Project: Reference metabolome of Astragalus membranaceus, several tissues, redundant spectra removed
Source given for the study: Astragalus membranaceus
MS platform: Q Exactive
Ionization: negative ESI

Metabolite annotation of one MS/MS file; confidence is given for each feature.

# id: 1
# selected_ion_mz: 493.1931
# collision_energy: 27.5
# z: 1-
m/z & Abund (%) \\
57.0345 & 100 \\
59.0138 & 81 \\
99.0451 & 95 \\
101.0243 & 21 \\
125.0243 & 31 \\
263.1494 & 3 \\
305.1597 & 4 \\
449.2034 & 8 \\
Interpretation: Likely formula C21H34O13 ([M-H]-, ion C21H33O13-). (p = 0.96).
Peak formulas, by exact mass: 449.2034 C20H33O11- loss of CO2; 125.0243 C6H5O3-; 101.0243 C4H5O3-; 99.0451 C5H7O2-; 59.0138 C2H3O2-; 57.0345 C3H5O-

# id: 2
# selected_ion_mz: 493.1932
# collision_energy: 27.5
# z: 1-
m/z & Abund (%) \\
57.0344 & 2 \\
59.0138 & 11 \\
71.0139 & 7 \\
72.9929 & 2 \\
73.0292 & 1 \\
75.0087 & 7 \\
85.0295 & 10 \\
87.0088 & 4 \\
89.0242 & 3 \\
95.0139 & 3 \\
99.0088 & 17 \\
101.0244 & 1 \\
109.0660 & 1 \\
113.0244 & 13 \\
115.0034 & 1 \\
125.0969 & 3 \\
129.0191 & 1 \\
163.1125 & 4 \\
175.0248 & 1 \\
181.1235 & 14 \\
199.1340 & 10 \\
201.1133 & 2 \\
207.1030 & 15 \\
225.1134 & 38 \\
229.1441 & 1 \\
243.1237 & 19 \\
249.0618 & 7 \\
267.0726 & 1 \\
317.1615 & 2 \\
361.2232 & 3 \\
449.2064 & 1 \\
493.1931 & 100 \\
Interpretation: Likely formula C21H34O13 ([M-H]-, ion C21H33O13-). (p = 0.99).
Peak formulas, by exact mass: 493.1931 C21H33O13- precursor; 361.2232 C18H33O7-; 317.1615 C15H25O7-; 249.0618 C9H13O8-; 243.1237 C12H19O5-; 225.1134 C12H17O4-; 207.1030 C12H15O3-; 201.1133 C10H17O4-; 199.1340 C11H19O3-; 181.1235 C11H17O2-; 163.1125 C11H15O-; 125.0969 C8H13O-; 113.0244 C5H5O3-; 99.0088 C4H3O3-; 95.0139 C5H3O2-; 89.0242 C3H5O3-; 87.0088 C3H3O3-; 85.0295 C4H5O2-; 75.0087 C2H3O3-; 72.9929 C2HO3-; 71.0139 C3H3O2-; 59.0138 C2H3O2-; 57.0344 C3H5O-

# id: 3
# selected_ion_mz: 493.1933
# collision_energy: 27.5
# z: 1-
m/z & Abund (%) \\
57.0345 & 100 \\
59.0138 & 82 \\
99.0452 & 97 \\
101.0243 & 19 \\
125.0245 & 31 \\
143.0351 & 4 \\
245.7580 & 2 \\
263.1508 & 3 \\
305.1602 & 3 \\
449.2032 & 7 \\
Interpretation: Likely formula C21H34O13 ([M-H]-, ion C21H33O13-). (p = 0.96).
Peak formulas, by exact mass: 449.2032 C20H33O11- loss of CO2; 143.0351 C6H7O4-; 125.0245 C6H5O3-; 101.0243 C4H5O3-; 99.0452 C5H7O2-; 59.0138 C2H3O2-; 57.0345 C3H5O-

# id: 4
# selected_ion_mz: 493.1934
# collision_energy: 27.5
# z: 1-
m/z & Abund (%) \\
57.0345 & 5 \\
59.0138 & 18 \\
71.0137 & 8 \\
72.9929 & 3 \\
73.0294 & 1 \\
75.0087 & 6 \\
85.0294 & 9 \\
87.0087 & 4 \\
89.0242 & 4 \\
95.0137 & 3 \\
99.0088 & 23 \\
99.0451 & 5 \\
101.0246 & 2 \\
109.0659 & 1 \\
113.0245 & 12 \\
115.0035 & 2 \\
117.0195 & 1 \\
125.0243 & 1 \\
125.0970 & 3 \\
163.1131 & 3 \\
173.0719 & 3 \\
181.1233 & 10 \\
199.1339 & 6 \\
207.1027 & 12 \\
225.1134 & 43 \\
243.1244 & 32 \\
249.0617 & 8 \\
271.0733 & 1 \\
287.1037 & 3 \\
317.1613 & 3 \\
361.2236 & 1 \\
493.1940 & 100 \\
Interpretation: Likely formula C21H34O13 ([M-H]-, ion C21H33O13-). (p = 0.99).
Peak formulas, by exact mass: 493.1940 C21H33O13- precursor; 317.1613 C15H25O7-; 249.0617 C9H13O8-; 243.1244 C12H19O5-; 225.1134 C12H17O4-; 207.1027 C12H15O3-; 199.1339 C11H19O3-; 181.1233 C11H17O2-; 163.1131 C11H15O-; 125.0970 C8H13O-; 115.0035 C4H3O4-; 113.0245 C5H5O3-; 101.0246 C4H5O3-; 99.0451 C5H7O2-; 99.0088 C4H3O3-; 95.0137 C5H3O2-; 89.0242 C3H5O3-; 87.0087 C3H3O3-; 85.0294 C4H5O2-; 75.0087 C2H3O3-; 72.9929 C2HO3-; 71.0137 C3H3O2-; 59.0138 C2H3O2-; 57.0345 C3H5O-

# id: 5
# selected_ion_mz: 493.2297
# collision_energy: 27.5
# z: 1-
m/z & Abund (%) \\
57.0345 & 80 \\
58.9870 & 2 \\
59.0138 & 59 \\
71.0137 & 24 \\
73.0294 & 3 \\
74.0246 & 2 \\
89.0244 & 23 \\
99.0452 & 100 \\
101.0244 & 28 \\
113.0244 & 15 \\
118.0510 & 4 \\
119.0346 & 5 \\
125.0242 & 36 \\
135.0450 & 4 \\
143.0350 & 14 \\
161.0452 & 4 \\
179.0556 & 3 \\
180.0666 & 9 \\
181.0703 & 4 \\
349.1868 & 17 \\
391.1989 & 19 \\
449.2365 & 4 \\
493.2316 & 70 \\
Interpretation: Likely formula C22H38O12 ([M-H]-, ion C22H37O12-). (p = 0.93).
Peak formulas, by exact mass: 493.2316 C22H37O12- precursor; 391.1989 C18H31O9-; 349.1868 C16H29O8-; 143.0350 C6H7O4-; 125.0242 C6H5O3-; 119.0346 C4H7O4-; 113.0244 C5H5O3-; 101.0244 C4H5O3-; 99.0452 C5H7O2-; 89.0244 C3H5O3-; 71.0137 C3H3O2-; 59.0138 C2H3O2-; 57.0345 C3H5O-

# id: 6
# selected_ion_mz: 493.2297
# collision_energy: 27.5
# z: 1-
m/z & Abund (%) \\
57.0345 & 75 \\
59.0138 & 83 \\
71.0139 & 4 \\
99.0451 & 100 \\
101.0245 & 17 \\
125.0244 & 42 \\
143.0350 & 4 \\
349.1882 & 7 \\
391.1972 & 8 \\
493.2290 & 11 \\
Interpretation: Likely formula C22H38O12 ([M-H]-, ion C22H37O12-). (p = 0.93).
Peak formulas, by exact mass: 493.2290 C22H37O12- precursor; 391.1972 C18H31O9-; 349.1882 C16H29O8-; 143.0350 C6H7O4-; 125.0244 C6H5O3-; 101.0245 C4H5O3-; 99.0451 C5H7O2-; 59.0138 C2H3O2-; 57.0345 C3H5O-

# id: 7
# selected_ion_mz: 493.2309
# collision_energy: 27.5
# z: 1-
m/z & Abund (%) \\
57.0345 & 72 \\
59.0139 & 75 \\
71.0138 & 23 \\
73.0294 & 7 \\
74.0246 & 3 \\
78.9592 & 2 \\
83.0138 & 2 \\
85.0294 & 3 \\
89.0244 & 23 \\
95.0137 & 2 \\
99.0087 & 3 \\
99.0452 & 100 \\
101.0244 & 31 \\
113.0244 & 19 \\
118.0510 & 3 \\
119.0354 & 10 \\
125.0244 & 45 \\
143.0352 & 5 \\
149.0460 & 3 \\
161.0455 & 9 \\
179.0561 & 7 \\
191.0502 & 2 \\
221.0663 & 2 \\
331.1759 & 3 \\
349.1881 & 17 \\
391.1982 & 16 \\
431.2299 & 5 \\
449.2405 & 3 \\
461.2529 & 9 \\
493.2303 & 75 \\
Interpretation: Likely formula C22H38O12 ([M-H]-, ion C22H37O12-). (p = 0.94).
Peak formulas, by exact mass: 493.2303 C22H37O12- precursor; 431.2299 C21H35O9- loss of CH2O3; 391.1982 C18H31O9-; 349.1881 C16H29O8-; 179.0561 C6H11O6-; 161.0455 C6H9O5-; 143.0352 C6H7O4-; 125.0244 C6H5O3-; 119.0354 C4H7O4-; 113.0244 C5H5O3-; 101.0244 C4H5O3-; 99.0452 C5H7O2-; 89.0244 C3H5O3-; 73.0294 C3H5O2-; 71.0138 C3H3O2-; 59.0139 C2H3O2-; 57.0345 C3H5O-

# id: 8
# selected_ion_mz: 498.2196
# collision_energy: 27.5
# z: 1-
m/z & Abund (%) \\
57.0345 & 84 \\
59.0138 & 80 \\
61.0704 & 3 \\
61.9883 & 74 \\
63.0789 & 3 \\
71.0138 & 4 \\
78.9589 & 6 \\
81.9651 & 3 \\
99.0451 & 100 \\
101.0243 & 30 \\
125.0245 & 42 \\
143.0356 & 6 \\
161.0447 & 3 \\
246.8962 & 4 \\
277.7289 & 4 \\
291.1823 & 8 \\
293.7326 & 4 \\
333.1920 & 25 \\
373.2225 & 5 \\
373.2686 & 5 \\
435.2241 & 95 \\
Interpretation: The ion is best explained as C20H36NO13-.
Peak formulas, by exact mass: 373.2225 C19H33O7-; 333.1920 C16H29O7-; 291.1823 C14H27O6-; 143.0356 C6H7O4-; 125.0245 C6H5O3-; 101.0243 C4H5O3-; 99.0451 C5H7O2-; 71.0138 C3H3O2-; 59.0138 C2H3O2-; 57.0345 C3H5O-

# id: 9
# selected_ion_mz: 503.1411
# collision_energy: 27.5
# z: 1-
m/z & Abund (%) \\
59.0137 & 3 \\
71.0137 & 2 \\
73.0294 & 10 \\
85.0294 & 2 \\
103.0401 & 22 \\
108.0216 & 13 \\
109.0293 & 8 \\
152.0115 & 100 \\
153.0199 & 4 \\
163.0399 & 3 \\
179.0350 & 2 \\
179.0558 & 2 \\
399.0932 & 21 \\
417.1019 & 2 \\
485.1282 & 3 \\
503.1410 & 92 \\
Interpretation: Composition C21H27O14-; not identified further. (p = 0.98).
Peak formulas, by exact mass: 503.1410 C21H27O14- precursor; 399.0932 C17H19O11-; 152.0115 C7H4O4-•; 109.0293 C6H5O2-; 108.0216 C6H4O2-•; 103.0401 C4H7O3-; 73.0294 C3H5O2-

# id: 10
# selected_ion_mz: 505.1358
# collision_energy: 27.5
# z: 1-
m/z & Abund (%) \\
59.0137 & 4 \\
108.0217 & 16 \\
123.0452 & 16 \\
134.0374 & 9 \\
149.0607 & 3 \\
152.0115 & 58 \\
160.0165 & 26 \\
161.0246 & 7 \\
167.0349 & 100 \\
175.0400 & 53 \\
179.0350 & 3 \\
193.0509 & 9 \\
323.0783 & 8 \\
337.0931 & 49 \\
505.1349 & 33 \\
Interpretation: Composition C24H25O12-; not identified further. Likely class: Tannins. (p = 0.99).
Peak formulas, by exact mass: 505.1349 C24H25O12- precursor; 337.0931 C16H17O8-; 323.0783 C15H15O8-; 193.0509 C10H9O4-; 175.0400 C10H7O3-; 167.0349 C8H7O4-; 161.0246 C9H5O3-; 152.0115 C7H4O4-•; 123.0452 C7H7O2-; 108.0217 C6H4O2-•

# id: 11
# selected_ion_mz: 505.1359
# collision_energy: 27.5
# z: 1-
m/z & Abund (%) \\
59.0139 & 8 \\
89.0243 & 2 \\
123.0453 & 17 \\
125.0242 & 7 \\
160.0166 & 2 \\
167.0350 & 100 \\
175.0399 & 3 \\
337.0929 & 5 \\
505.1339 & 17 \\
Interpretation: Ion formula probably C24H25O12-. (p = 0.51).
Peak formulas, by exact mass: 505.1339 C24H25O12- precursor; 337.0929 C16H17O8-; 167.0350 C8H7O4-; 125.0242 C6H5O3-; 123.0453 C7H7O2-; 59.0139 C2H3O2-

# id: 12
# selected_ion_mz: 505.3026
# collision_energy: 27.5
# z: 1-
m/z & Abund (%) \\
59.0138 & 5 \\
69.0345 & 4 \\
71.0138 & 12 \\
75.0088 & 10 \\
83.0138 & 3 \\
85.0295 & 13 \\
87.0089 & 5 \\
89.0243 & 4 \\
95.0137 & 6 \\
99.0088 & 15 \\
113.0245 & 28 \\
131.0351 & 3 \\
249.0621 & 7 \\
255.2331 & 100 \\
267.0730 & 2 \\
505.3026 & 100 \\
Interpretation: Likely formula C25H46O10 ([M-H]-, ion C25H45O10-). (p = 0.99).
Peak formulas, by exact mass: 505.3026 C25H45O10- precursor; 255.2331 C16H31O2-; 249.0621 C9H13O8-; 113.0245 C5H5O3-; 99.0088 C4H3O3-; 95.0137 C5H3O2-; 89.0243 C3H5O3-; 87.0089 C3H3O3-; 85.0295 C4H5O2-; 75.0088 C2H3O3-; 71.0138 C3H3O2-; 69.0345 C4H5O-; 59.0138 C2H3O2-
Possible structures for C25H46O10 [M-H]- (probability): 9% CCCCCCCCCCCCCCCC(=O)OCC(O)COC1OC(C(=O)O)C(O)C(O)C1O (in silico); 5% CCCCCCCCCCCCCCCC(=O)OCC(CO)OC1OC(C(=O)O)C(O)C(O)C1O (in silico); 86% not listed

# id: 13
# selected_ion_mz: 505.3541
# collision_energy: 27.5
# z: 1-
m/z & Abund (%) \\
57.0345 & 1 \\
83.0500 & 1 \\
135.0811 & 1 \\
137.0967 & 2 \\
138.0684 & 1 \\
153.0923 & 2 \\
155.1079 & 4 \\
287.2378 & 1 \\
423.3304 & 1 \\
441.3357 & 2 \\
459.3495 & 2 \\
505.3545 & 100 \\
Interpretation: Composition C30H49O6-; not identified further. Likely class: Steroids and steroid derivatives. (p = 0.97).
Peak formulas, by exact mass: 505.3545 C30H49O6- precursor; 459.3495 C29H47O4- loss of CH2O2; 287.2378 C20H31O-; 155.1079 C9H15O2-; 153.0923 C9H13O2-; 138.0684 C8H10O2-•; 137.0967 C9H13O-; 135.0811 C9H11O-; 83.0500 C5H7O-; 57.0345 C3H5O-

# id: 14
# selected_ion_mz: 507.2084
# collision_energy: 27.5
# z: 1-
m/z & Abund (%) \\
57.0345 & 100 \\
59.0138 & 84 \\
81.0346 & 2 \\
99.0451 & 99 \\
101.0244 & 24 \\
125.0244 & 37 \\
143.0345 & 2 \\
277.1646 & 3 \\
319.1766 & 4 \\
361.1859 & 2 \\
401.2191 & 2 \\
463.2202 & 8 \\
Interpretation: Composition C22H35O13-; not identified further. (p = 1.00).
Peak formulas, by exact mass: 463.2202 C21H35O11- loss of CO2; 125.0244 C6H5O3-; 101.0244 C4H5O3-; 99.0451 C5H7O2-; 59.0138 C2H3O2-; 57.0345 C3H5O-

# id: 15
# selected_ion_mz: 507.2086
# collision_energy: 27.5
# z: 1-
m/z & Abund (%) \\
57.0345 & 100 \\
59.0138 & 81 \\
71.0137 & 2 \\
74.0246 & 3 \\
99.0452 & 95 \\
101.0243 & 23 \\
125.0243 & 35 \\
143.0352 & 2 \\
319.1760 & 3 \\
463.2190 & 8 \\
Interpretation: Composition C22H35O13-; not identified further. (p = 1.00).
Peak formulas, by exact mass: 463.2190 C21H35O11- loss of CO2; 125.0243 C6H5O3-; 101.0243 C4H5O3-; 99.0452 C5H7O2-; 59.0138 C2H3O2-; 57.0345 C3H5O-

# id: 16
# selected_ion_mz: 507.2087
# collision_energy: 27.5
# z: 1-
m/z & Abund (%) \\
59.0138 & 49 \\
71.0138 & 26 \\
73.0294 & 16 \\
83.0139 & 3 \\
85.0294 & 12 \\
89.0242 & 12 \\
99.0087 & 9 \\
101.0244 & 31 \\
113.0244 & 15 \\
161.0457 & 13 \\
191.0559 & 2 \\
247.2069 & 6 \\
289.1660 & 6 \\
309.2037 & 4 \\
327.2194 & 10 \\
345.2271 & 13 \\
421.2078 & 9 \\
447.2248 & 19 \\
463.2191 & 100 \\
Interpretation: Composition C22H35O13-; not identified further. (p = 1.00).
Peak formulas, by exact mass: 463.2191 C21H35O11- loss of CO2; 421.2078 C19H33O10- loss of C3H2O3; 327.2194 C18H31O5-; 289.1660 C14H25O6-; 247.2069 C17H27O-; 161.0457 C6H9O5-; 113.0244 C5H5O3-; 101.0244 C4H5O3-; 99.0087 C4H3O3-; 89.0242 C3H5O3-; 85.0294 C4H5O2-; 73.0294 C3H5O2-; 71.0138 C3H3O2-; 59.0138 C2H3O2-

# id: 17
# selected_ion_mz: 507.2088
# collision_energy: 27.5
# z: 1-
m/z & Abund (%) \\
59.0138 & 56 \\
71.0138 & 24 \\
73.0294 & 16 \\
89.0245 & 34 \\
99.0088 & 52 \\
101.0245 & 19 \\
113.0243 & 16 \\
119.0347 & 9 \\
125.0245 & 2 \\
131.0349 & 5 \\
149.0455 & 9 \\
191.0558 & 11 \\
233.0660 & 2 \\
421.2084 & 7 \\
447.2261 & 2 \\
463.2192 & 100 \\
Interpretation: Composition C22H35O13-; not identified further. (p = 1.00).
Peak formulas, by exact mass: 463.2192 C21H35O11- loss of CO2; 421.2084 C19H33O10- loss of C3H2O3; 191.0558 C7H11O6-; 149.0455 C5H9O5-; 131.0349 C5H7O4-; 119.0347 C4H7O4-; 113.0243 C5H5O3-; 101.0245 C4H5O3-; 99.0088 C4H3O3-; 89.0245 C3H5O3-; 73.0294 C3H5O2-; 71.0138 C3H3O2-; 59.0138 C2H3O2-

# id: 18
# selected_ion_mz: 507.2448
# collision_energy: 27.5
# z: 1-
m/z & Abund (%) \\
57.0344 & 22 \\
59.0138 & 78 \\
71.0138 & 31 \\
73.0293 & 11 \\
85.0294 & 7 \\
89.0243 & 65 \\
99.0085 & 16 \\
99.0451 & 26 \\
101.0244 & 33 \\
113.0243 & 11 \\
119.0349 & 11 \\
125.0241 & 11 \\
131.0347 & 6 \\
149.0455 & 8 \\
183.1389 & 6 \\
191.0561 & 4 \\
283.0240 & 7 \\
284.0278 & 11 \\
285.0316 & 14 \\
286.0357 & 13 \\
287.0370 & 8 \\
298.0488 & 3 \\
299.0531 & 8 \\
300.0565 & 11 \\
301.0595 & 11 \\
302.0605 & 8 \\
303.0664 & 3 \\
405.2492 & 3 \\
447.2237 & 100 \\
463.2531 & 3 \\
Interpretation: Likely formula C21H36O10 ([M+CH3COO]-, ion C23H39O12-). Likely class: Prenol lipids. (p = 0.91).
Peak formulas, by exact mass: 447.2237 C21H35O10- loss of C2H4O2; 183.1389 C11H19O2-; 149.0455 C5H9O5-; 131.0347 C5H7O4-; 125.0241 C6H5O3-; 119.0349 C4H7O4-; 113.0243 C5H5O3-; 101.0244 C4H5O3-; 99.0451 C5H7O2-; 99.0085 C4H3O3-; 89.0243 C3H5O3-; 85.0294 C4H5O2-; 73.0293 C3H5O2-; 71.0138 C3H3O2-; 59.0138 C2H3O2-; 57.0344 C3H5O-
